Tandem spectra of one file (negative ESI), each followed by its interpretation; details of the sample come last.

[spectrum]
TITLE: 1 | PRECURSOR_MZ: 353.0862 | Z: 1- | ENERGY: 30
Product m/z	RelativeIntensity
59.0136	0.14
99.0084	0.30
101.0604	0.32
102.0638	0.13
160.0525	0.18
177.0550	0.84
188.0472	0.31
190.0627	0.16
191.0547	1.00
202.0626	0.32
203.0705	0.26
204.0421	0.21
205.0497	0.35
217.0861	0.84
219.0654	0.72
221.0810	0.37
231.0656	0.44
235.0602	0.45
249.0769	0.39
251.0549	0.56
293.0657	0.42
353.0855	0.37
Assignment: Fragment formulas: 217.0861 C13H13O3-, 191.0547 C7H11O6-. Ion formula C16H17O9-; adduct and structure open. Confidence 0.99. Retention time: 161 s.

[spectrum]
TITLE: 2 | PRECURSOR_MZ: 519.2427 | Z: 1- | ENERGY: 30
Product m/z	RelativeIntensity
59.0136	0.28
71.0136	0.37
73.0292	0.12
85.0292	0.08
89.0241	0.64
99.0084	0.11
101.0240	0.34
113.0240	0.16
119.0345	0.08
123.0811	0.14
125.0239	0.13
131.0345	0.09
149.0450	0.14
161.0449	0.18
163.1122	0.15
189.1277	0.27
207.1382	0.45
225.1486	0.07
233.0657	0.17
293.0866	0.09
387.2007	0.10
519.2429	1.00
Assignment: Fragments: 207.1382 C13H19O2-, 89.0241 C3H5O3-, 71.0136 C3H3O2-. Ion formula C24H39O12-; adduct and structure open. Confidence 1.00. Retention time: 162 s.

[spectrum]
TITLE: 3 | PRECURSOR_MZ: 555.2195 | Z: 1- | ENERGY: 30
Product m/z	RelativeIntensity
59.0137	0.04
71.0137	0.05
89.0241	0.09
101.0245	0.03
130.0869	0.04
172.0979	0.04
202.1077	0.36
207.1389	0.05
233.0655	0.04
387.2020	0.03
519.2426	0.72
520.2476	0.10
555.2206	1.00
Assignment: Ion C24H40ClO12-, likely [M+Cl]- of C24H40O12; structure open. Another ion of the same compound would help confirm this. Confidence 0.92. Retention time: 161 s.

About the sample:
Source: Medicago sativa (alfalfa silage)
Acquired on: Thermo Orbitrap Exploris 120
Study design: Alfalfa silage was prepared with or without a Lactiplantibacillus plantarum BX62 inoculant and analysed by untargeted metabolomics. The study asks whether inoculation changes silage flavonoid content, which is linked to higher milk fat in goats fed the silage.
Preparation in this study: Freeze-dried silage extracted with methanol:acetonitrile:water (2:2:1) with internal standards, sonicated. Kinetex C18 UPLC, Orbitrap Exploris 120, positive and negative ESI, data-dependent MS/MS.
Material: alfalfa silage
Method: negative mode
Treatment: no inoculation (water spray control)
Sample: sample source: CK Silage
Project: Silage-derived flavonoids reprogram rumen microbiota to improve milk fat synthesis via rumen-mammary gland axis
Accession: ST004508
